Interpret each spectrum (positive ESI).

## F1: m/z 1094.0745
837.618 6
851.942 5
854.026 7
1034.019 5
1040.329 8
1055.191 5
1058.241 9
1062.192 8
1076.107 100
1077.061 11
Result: Unknown. tR 1742 s.

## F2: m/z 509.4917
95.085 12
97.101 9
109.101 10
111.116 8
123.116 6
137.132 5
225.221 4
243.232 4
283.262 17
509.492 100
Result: Best ion formula, uncertain: C33H65O3+. tR 1744 s.
Peaks:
  m/z 95.085 C7H11+
  m/z 97.101 C7H13+
  m/z 109.101 C8H13+
  m/z 111.116 C8H15+
  m/z 123.116 C9H15+
  m/z 137.132 C10H17+
  m/z 225.221 C15H29O+
  m/z 283.262 C18H35O2+
  m/z 509.492 C33H65O3+ (precursor)

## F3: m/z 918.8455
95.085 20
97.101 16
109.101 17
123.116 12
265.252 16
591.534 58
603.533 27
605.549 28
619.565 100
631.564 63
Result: [M+NH4]+ of TG 55:2, C58H108O6 (rule-based lipid annotation). tR 1745 s.
Peaks:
  m/z 95.085 C7H11+
  m/z 97.101 C7H13+
  m/z 109.101 C8H13+
  m/z 123.116 C9H15+
  m/z 265.252 C18H33O+
  m/z 591.534 C38H71O4+
  m/z 603.533 C39H71O4+
  m/z 605.549 C39H73O4+
  m/z 619.565 C40H75O4+
  m/z 631.564 C41H75O4+

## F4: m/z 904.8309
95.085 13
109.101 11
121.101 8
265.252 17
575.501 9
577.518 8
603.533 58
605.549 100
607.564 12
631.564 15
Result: [M+NH4]+ of TG 54:2, C57H106O6 (rule-based lipid annotation). tR 1747 s.
Peaks:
  m/z 95.085 C7H11+
  m/z 109.101 C8H13+
  m/z 121.101 C9H13+
  m/z 265.252 C18H33O+
  m/z 575.501 C37H67O4+
  m/z 577.518 C37H69O4+
  m/z 603.533 C39H71O4+
  m/z 605.549 C39H73O4+
  m/z 607.564 C39H75O4+
  m/z 631.564 C41H75O4+

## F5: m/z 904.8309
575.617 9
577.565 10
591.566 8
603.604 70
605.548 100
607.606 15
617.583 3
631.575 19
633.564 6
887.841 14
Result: Ion C57H110NO6+, likely [M+NH4]+ of C57H106O6; structure open. tR 1747 s.
Peaks:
  m/z 603.604 C41H79O2+
  m/z 605.548 C39H73O4+

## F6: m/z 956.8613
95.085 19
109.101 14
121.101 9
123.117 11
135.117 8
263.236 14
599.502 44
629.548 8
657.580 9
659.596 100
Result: Lipid: TG 58:4 (C61H110O6, [M+NH4]+). tR 1747 s.
Peaks:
  m/z 95.085 C7H11+
  m/z 109.101 C8H13+
  m/z 121.101 C9H13+
  m/z 123.117 C9H15+
  m/z 135.117 C10H15+
  m/z 263.236 C18H31O+
  m/z 599.502 C39H67O4+
  m/z 629.548 C41H73O4+
  m/z 657.580 C43H77O4+
  m/z 659.596 C43H79O4+

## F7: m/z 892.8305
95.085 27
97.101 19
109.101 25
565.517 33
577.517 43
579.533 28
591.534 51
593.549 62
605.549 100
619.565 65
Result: Level 3: TG 53:1 | C56H106O6 | [M+NH4]+. tR 1748 s.
Peaks:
  m/z 95.085 C7H11+
  m/z 97.101 C7H13+
  m/z 109.101 C8H13+
  m/z 565.517 C36H69O4+
  m/z 577.517 C37H69O4+
  m/z 579.533 C37H71O4+
  m/z 591.534 C38H71O4+
  m/z 593.549 C38H73O4+
  m/z 605.549 C39H73O4+
  m/z 619.565 C40H75O4+

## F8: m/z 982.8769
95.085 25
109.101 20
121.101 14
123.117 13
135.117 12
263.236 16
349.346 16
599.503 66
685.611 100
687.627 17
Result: Lipid: TG 60:5 (C63H112O6, [M+NH4]+). Only the total of carbons and double bonds is known. tR 1750 s.
Peaks:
  m/z 95.085 C7H11+
  m/z 109.101 C8H13+
  m/z 121.101 C9H13+
  m/z 123.117 C9H15+
  m/z 135.117 C10H15+
  m/z 263.236 C18H31O+
  m/z 349.346 C24H45O+
  m/z 599.503 C39H67O4+
  m/z 685.611 C45H81O4+
  m/z 687.627 C45H83O4+

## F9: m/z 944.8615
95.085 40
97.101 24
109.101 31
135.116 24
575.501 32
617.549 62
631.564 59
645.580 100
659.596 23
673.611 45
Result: Level 3: TG 57:3 | C60H110O6 | [M+NH4]+. Sum composition; the individual chains are not resolved. tR 1754 s.
Peaks:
  m/z 95.085 C7H11+
  m/z 97.101 C7H13+
  m/z 109.101 C8H13+
  m/z 135.116 C10H15+
  m/z 575.501 C37H67O4+
  m/z 617.549 C40H73O4+
  m/z 631.564 C41H75O4+
  m/z 645.580 C42H77O4+
  m/z 659.596 C43H79O4+
  m/z 673.611 C44H81O4+

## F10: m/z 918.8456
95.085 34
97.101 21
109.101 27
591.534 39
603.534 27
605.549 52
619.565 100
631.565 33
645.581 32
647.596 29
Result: Lipid: TG 55:2 (C58H108O6, [M+NH4]+). tR 1755 s.
Peaks:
  m/z 95.085 C7H11+
  m/z 97.101 C7H13+
  m/z 109.101 C8H13+
  m/z 591.534 C38H71O4+
  m/z 603.534 C39H71O4+
  m/z 605.549 C39H73O4+
  m/z 619.565 C40H75O4+
  m/z 631.565 C41H75O4+
  m/z 645.581 C42H77O4+
  m/z 647.596 C42H79O4+

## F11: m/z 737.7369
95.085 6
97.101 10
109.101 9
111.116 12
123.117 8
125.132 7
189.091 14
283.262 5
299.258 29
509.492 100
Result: Composition C48H97O4+; not identified further. tR 1759 s.
Peaks:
  m/z 95.085 C7H11+
  m/z 97.101 C7H13+
  m/z 109.101 C8H13+
  m/z 111.116 C8H15+
  m/z 123.117 C9H15+
  m/z 125.132 C9H17+
  m/z 283.262 C18H35O2+
  m/z 299.258 C18H35O3+
  m/z 509.492 C33H65O3+

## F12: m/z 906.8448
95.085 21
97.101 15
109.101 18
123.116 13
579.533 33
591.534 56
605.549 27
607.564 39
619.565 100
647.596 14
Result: [M+NH4]+ of TG 54:1, C57H108O6 (rule-based lipid annotation). Sum composition; the individual chains are not resolved. tR 1760 s.
Peaks:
  m/z 95.085 C7H11+
  m/z 97.101 C7H13+
  m/z 109.101 C8H13+
  m/z 123.116 C9H15+
  m/z 579.533 C37H71O4+
  m/z 591.534 C38H71O4+
  m/z 605.549 C39H73O4+
  m/z 607.564 C39H75O4+
  m/z 619.565 C40H75O4+
  m/z 647.596 C42H79O4+

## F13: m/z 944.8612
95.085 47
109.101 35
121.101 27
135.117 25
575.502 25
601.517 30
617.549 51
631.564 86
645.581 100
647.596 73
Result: Level 3: TG 57:3 | C60H110O6 | [M+NH4]+. Sum composition; the individual chains are not resolved. tR 1763 s.
Peaks:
  m/z 95.085 C7H11+
  m/z 109.101 C8H13+
  m/z 121.101 C9H13+
  m/z 135.117 C10H15+
  m/z 575.502 C37H67O4+
  m/z 601.517 C39H69O4+
  m/z 617.549 C40H73O4+
  m/z 631.564 C41H75O4+
  m/z 645.581 C42H77O4+
  m/z 647.596 C42H79O4+

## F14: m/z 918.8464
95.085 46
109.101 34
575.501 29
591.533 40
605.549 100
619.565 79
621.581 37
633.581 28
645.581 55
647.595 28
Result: [M+NH4]+ of TG 55:2, C58H108O6 (rule-based lipid annotation). Sum composition; the individual chains are not resolved. tR 1766 s.
Peaks:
  m/z 95.085 C7H11+
  m/z 109.101 C8H13+
  m/z 575.501 C37H67O4+
  m/z 591.533 C38H71O4+
  m/z 605.549 C39H73O4+
  m/z 619.565 C40H75O4+
  m/z 621.581 C40H77O4+
  m/z 633.581 C41H77O4+
  m/z 645.581 C42H77O4+
  m/z 647.595 C42H79O4+

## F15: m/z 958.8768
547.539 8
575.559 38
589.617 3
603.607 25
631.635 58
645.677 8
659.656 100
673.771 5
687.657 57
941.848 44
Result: Composition C61H116NO6+; not identified further. tR 1769 s.
Peaks:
  m/z 603.607 C41H79O2+
  m/z 631.635 C43H83O2+
  m/z 941.848 C61H113O6+

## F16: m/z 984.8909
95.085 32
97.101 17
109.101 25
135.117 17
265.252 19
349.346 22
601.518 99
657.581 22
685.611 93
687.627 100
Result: Lipid: TG 60:4 (C63H114O6, [M+NH4]+). Only the total of carbons and double bonds is known. tR 1774 s.
Peaks:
  m/z 95.085 C7H11+
  m/z 97.101 C7H13+
  m/z 109.101 C8H13+
  m/z 135.117 C10H15+
  m/z 265.252 C18H33O+
  m/z 349.346 C24H45O+
  m/z 601.518 C39H69O4+
  m/z 657.581 C43H77O4+
  m/z 685.611 C45H81O4+
  m/z 687.627 C45H83O4+

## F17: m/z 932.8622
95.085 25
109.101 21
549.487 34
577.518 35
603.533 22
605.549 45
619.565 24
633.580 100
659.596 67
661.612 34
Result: Level 3: TG 56:2 | C59H110O6 | [M+NH4]+. tR 1775 s.
Peaks:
  m/z 95.085 C7H11+
  m/z 109.101 C8H13+
  m/z 549.487 C35H65O4+
  m/z 577.518 C37H69O4+
  m/z 603.533 C39H71O4+
  m/z 605.549 C39H73O4+
  m/z 619.565 C40H75O4+
  m/z 633.580 C41H77O4+
  m/z 659.596 C43H79O4+
  m/z 661.612 C43H81O4+

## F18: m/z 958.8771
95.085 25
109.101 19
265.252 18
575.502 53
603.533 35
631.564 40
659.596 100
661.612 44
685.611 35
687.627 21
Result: [M+NH4]+ of TG 58:3, C61H112O6 (rule-based lipid annotation). tR 1780 s.
Peaks:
  m/z 95.085 C7H11+
  m/z 109.101 C8H13+
  m/z 265.252 C18H33O+
  m/z 575.502 C37H67O4+
  m/z 603.533 C39H71O4+
  m/z 631.564 C41H75O4+
  m/z 659.596 C43H79O4+
  m/z 661.612 C43H81O4+
  m/z 685.611 C45H81O4+
  m/z 687.627 C45H83O4+

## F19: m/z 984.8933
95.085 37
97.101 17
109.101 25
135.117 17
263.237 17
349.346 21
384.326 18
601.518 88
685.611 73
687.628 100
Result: [M+NH4]+ of TG 60:4, C63H114O6 (rule-based lipid annotation). tR 1784 s.
Peaks:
  m/z 95.085 C7H11+
  m/z 97.101 C7H13+
  m/z 109.101 C8H13+
  m/z 135.117 C10H15+
  m/z 263.237 C18H31O+
  m/z 349.346 C24H45O+
  m/z 384.326 C26H42NO+
  m/z 601.518 C39H69O4+
  m/z 685.611 C45H81O4+
  m/z 687.628 C45H83O4+

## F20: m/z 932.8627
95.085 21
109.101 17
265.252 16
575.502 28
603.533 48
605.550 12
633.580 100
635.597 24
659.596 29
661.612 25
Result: Level 3: TG 56:2 | C59H110O6 | [M+NH4]+. tR 1785 s.
Peaks:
  m/z 95.085 C7H11+
  m/z 109.101 C8H13+
  m/z 265.252 C18H33O+
  m/z 575.502 C37H67O4+
  m/z 603.533 C39H71O4+
  m/z 605.550 C39H73O4+
  m/z 633.580 C41H77O4+
  m/z 635.597 C41H79O4+
  m/z 659.596 C43H79O4+
  m/z 661.612 C43H81O4+

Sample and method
Source given for the study: soil microbial community
Acquired on: LTQ Orbitrap Velos Pro
Study design: Arid grassland soil was dried at 45 C for 7 days to simulate summer drought, then wet to 19% water content. The soil lipidome was profiled over the first 180 min after wet-up, compared with the dry soil at 0 min.
Time: 90 min after wet-up
Material: arid grassland soil
Method: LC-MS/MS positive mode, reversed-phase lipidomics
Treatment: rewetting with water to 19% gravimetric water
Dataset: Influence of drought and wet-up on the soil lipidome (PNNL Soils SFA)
